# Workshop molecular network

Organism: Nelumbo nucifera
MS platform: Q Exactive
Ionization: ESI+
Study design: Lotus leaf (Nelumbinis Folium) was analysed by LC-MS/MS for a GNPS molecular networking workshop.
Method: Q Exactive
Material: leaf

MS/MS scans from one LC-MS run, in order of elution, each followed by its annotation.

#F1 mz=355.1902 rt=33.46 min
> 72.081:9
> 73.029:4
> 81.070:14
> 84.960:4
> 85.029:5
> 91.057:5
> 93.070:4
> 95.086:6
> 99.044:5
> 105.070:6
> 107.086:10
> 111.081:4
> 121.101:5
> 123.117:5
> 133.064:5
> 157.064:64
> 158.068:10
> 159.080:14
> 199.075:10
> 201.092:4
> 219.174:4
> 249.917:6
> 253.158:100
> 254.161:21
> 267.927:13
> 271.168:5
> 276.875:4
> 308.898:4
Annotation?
Main product ions: 253.158 C18H21O+, 199.075 C13H11O2+, 159.080 C11H11O+, 157.064 C11H9O+, 107.086 C8H11+, 81.070 C6H9+. Ion C22H27O4+, likely [M+H]+ of C22H26O4; structure open.
Candidates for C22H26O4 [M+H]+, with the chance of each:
- CC(=O)Oc1ccc2c(c1)CCC1C2=CCC2(C)C(OC(C)=O)CCC12: 22%
- something else: 78%

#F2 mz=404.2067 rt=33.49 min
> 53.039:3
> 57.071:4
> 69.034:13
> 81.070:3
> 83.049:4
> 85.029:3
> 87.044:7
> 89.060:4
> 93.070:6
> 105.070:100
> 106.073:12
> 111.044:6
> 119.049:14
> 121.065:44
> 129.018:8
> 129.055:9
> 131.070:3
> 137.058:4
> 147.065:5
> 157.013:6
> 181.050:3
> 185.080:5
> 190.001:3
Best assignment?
Peaks explained: 129.055 C6H9O3+, 129.018 C5H5O4+, 121.065 C8H9O+, 119.049 C8H7O+, 105.070 C8H9+, 69.034 C4H5O+. Ion C22H30NO6+, likely [M+NH4]+ of C22H26O6; structure open.
Candidates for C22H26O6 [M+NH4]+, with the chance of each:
- Cc1ccc(C2OC3COC(c4ccc(C)cc4)OC3C(C(O)CO)O2)cc1: 47%
- Cc1ccc(C2OCC(C(O)C(O)C3COC(c4ccc(C)cc4)O3)O2)cc1: 9%
- Cc1ccccc1C1OC2COC(c3ccccc3C)OC2C(C(O)CO)O1: 4%
- Cc1ccc(C2OCC(C3OC(c4ccc(C)cc4)OC3C(O)CO)O2)cc1: 3%
- something else: 37%

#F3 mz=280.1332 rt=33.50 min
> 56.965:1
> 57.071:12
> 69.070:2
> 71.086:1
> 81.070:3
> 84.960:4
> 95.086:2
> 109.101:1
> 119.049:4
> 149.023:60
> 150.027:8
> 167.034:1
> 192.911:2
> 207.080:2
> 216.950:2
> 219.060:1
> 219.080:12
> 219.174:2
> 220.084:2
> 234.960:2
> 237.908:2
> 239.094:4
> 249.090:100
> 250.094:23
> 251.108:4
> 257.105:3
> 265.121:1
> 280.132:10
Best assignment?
Main product ions: 249.090 C17H13O2+, 219.080 C16H11O+, 119.049 C8H7O+, 57.071 C4H9+. Composition C18H18NO2+; not identified further. Class: Aporphines.

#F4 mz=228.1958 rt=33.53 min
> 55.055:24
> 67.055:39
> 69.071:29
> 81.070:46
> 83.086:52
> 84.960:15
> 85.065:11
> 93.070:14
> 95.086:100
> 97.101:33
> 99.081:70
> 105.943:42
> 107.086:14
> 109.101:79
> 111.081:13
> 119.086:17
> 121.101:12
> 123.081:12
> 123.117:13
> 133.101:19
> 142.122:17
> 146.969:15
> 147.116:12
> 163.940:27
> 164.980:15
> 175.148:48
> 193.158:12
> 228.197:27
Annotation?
Main product ions: 175.148 C13H19+, 109.101 C8H13+, 99.081 C6H11O+, 95.086 C7H11+, 83.086 C6H11+, 81.070 C6H9+. Composition C13H26NO2+; not identified further.

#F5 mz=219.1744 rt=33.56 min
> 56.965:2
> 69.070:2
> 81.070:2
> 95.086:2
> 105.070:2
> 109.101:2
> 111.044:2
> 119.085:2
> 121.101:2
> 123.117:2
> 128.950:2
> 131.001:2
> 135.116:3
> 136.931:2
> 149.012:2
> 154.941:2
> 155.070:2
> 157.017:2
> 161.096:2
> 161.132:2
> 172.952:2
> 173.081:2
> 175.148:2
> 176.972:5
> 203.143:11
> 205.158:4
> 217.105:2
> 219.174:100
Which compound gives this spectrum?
Fragment formulas: 205.158 C14H21O+, 203.143 C14H19O+. Composition C15H23O+; not identified further.
Candidates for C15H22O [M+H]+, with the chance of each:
- beta-Sinensal, C=CC(=C)CCC=C(C)CCC=C(C)C=O: 24%
- Buddledin C, C=C1CCC=C(C)C(=O)CC2C1CC2(C)C: 7%
- something else: 69%

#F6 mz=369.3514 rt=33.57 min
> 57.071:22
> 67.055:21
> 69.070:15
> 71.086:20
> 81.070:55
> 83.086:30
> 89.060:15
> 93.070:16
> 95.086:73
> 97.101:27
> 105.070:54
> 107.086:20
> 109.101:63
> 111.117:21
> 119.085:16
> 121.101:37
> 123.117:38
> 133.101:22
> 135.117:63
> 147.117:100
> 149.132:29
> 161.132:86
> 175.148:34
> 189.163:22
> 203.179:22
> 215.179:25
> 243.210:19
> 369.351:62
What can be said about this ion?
Fragment formulas: 161.132 C12H17+, 147.117 C11H15+, 109.101 C8H13+, 95.086 C7H11+. Composition C27H45+; not identified further. Class: Steroids and steroid derivatives.

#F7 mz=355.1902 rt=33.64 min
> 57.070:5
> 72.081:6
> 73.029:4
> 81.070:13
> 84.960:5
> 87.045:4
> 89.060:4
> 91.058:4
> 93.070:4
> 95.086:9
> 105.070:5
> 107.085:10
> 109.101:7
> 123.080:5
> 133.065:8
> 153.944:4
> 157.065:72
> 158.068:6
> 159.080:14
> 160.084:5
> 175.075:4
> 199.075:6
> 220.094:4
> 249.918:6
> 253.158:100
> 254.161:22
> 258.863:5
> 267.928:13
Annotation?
Assigned ions: 253.158 C18H21O+, 157.065 C11H9O+. Ion C22H27O4+, likely [M+H]+ of C22H26O4; structure open. Class: Steroids and steroid derivatives.
Candidates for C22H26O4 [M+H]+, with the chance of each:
- CC(=O)Oc1ccc2c(c1)CCC1C2=CCC2(C)C(OC(C)=O)CCC12: 22%
- something else: 78%

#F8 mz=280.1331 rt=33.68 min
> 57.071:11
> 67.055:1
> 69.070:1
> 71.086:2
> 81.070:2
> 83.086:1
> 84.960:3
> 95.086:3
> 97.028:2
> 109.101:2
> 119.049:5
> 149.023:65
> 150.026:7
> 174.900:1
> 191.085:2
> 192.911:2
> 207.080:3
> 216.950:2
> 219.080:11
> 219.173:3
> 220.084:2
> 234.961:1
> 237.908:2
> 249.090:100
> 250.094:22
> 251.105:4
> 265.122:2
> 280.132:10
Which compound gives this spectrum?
Peaks explained: 249.090 C17H13O2+, 219.080 C16H11O+, 119.049 C8H7O+, 57.071 C4H9+. Composition C18H18NO2+; not identified further. Class: Aporphines.

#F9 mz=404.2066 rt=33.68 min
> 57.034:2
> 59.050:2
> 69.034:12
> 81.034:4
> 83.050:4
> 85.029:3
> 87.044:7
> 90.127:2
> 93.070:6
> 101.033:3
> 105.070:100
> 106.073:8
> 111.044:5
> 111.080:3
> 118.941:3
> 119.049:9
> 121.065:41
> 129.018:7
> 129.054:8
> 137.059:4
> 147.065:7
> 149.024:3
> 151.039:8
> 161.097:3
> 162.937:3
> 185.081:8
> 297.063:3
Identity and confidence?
Peaks explained: 121.065 C8H9O+, 119.049 C8H7O+, 105.070 C8H9+, 69.034 C4H5O+. Ion C22H30NO6+, likely [M+NH4]+ of C22H26O6; structure open.
Candidates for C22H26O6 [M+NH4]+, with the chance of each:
- Cc1ccc(C2OC3COC(c4ccc(C)cc4)OC3C(C(O)CO)O2)cc1: 47%
- Cc1ccc(C2OCC(C(O)C(O)C3COC(c4ccc(C)cc4)O3)O2)cc1: 9%
- Cc1ccccc1C1OC2COC(c3ccccc3C)OC2C(C(O)CO)O1: 4%
- Cc1ccc(C2OCC(C3OC(c4ccc(C)cc4)OC3C(O)CO)O2)cc1: 3%
- something else: 37%

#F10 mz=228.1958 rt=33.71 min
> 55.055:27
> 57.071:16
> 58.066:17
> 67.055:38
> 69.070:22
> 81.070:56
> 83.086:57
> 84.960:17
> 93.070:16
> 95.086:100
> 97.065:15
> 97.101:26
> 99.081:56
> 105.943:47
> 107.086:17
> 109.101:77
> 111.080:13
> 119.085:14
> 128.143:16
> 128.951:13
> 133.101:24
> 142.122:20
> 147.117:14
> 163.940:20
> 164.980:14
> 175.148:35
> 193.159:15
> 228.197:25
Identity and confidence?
Fragment formulas: 109.101 C8H13+, 99.081 C6H11O+, 95.086 C7H11+, 83.086 C6H11+, 81.070 C6H9+, 67.055 C5H7+. Composition C13H26NO2+; not identified further.

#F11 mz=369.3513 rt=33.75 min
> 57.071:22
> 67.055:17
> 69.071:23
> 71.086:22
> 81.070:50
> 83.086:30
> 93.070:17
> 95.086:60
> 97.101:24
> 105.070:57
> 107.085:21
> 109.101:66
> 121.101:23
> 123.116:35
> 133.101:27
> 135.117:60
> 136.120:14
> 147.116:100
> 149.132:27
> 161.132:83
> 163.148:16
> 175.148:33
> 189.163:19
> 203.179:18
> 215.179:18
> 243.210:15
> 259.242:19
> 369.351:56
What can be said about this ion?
Fragments: 161.132 C12H17+, 147.116 C11H15+. Composition C27H45+; not identified further. Class: Steroids and steroid derivatives.
Candidates, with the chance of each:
- Cholestan-3-One, CC(C)CCCC(C)C1CCC2C3CCC4CC(=O)CCC4(C)C3CCC12C as [M+H-H2O]+: 18%
- 5-beta-cholestan-3-beta,6-beta-diol, CC(C)CCCC(C)C1CCC2C3CC(O)C4CC(O)CCC4(C)C3CCC12C as [M+H-2H2O]+: 7%
- 5beta-cholestane-3alpha,7alpha-diol, CC(C)CCCC(C)C1CCC2C3C(O)CC4CC(O)CCC4(C)C3CCC12C as [M+H-2H2O]+: 6%
- 5alpha-Hydroxycholesterol, CC(C)CCCC(C)C1CCC2C3CCC4(O)CC(O)CCC4(C)C3CCC12C as [M+H-2H2O]+: 6%
- CC(C)CCCC(C)C1CCC2C3CCC4CC(O)CC(O)C4(C)C3CCC12C as [M+H-2H2O]+: 5%
- something else: 58%

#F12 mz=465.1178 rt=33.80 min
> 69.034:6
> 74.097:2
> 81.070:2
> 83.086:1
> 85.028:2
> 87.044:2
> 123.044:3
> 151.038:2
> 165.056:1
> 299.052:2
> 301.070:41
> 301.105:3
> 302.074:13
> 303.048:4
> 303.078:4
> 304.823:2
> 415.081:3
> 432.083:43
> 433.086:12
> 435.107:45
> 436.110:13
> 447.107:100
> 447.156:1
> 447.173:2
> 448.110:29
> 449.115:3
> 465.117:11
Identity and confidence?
Fragments: 447.107 C25H19O8+, 435.107 C24H19O8+. Ion C25H21O9+, likely [M+H]+ of C25H20O9; structure open.

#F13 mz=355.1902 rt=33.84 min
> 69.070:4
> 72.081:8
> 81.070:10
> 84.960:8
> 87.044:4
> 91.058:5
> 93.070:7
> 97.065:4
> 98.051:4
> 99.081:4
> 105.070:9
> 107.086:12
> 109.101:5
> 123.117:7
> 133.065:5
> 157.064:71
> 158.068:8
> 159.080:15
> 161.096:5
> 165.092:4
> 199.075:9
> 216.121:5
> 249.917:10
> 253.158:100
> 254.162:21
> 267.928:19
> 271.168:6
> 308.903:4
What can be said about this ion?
Ion C22H27O4+, likely [M+H]+ of C22H26O4; structure open. Class: Steroids and steroid derivatives.
Candidates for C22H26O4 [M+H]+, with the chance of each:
- CC(=O)Oc1ccc2c(c1)CCC1C2=CCC2(C)C(OC(C)=O)CCC12: 22%
- something else: 78%

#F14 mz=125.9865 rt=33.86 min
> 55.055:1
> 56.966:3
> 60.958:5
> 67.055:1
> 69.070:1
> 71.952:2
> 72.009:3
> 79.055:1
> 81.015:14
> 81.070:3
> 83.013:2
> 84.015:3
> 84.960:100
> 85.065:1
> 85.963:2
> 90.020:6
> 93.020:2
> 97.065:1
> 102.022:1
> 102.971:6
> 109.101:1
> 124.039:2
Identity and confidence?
Not annotated.

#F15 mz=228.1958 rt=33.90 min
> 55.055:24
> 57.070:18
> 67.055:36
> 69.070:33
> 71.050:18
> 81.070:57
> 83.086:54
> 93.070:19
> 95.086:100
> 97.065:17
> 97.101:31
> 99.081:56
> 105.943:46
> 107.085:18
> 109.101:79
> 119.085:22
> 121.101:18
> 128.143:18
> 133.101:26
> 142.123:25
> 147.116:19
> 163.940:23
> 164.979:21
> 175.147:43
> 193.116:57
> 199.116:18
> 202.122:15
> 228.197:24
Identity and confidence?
Fragments: 109.101 C8H13+, 99.081 C6H11O+, 95.086 C7H11+, 81.070 C6H9+. Composition C13H26NO2+; not identified further.

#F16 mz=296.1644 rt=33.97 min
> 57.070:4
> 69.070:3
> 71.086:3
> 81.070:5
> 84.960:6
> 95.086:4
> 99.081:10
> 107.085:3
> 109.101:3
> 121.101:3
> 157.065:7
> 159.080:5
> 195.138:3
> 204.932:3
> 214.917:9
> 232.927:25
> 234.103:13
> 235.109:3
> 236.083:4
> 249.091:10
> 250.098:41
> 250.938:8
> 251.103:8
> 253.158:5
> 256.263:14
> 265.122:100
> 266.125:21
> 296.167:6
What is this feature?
Fragment formulas: 265.122 C18H17O2+, 159.080 C11H11O+, 157.065 C11H9O+, 99.081 C6H11O+. Composition C19H22NO2+; not identified further.

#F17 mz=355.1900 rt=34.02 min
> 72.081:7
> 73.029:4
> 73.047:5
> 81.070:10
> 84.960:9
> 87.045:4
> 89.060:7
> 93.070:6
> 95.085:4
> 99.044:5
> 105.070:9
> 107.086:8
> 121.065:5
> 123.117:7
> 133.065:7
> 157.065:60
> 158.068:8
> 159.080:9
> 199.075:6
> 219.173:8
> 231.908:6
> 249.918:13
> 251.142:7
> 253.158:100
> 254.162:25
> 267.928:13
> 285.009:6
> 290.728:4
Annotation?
Assigned ions: 253.158 C18H21O+, 159.080 C11H11O+, 157.065 C11H9O+, 107.086 C8H11+, 105.070 C8H9+, 81.070 C6H9+. Ion C22H27O4+, likely [M+H]+ of C22H26O4; structure open. Class: Steroids and steroid derivatives.
Candidates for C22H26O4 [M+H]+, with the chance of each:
- CC(=O)Oc1ccc2c(c1)CCC1C2=CCC2(C)C(OC(C)=O)CCC12: 22%
- something else: 78%

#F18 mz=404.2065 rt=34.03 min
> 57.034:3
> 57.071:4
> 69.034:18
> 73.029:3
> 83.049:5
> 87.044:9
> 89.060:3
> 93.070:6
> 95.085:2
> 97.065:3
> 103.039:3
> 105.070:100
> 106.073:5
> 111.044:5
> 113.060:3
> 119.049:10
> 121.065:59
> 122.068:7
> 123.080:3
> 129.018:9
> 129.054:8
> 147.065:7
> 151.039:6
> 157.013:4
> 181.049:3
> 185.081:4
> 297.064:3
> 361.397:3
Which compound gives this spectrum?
Ion C22H30NO6+, likely [M+NH4]+ of C22H26O6; structure open.
Candidates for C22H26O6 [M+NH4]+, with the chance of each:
- Cc1ccc(C2OC3COC(c4ccc(C)cc4)OC3C(C(O)CO)O2)cc1: 47%
- Cc1ccc(C2OCC(C(O)C(O)C3COC(c4ccc(C)cc4)O3)O2)cc1: 9%
- Cc1ccccc1C1OC2COC(c3ccccc3C)OC2C(C(O)CO)O1: 4%
- Cc1ccc(C2OCC(C3OC(c4ccc(C)cc4)OC3C(O)CO)O2)cc1: 3%
- something else: 37%

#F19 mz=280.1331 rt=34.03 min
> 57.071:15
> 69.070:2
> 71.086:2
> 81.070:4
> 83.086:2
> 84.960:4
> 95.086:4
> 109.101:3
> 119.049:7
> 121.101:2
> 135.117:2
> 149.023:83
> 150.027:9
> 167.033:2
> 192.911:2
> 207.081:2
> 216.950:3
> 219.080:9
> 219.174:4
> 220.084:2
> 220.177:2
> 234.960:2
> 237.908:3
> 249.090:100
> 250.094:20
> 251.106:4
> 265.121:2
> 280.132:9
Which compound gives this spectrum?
Fragment formulas: 249.090 C17H13O2+, 219.080 C16H11O+, 57.071 C4H9+. Composition C18H18NO2+; not identified further.

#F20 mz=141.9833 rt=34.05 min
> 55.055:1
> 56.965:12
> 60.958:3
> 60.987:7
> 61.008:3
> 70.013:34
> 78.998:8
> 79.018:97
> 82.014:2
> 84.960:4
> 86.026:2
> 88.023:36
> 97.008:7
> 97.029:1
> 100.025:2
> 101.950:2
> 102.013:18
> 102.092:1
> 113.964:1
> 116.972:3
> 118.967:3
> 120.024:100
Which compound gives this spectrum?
No confident match or formula.
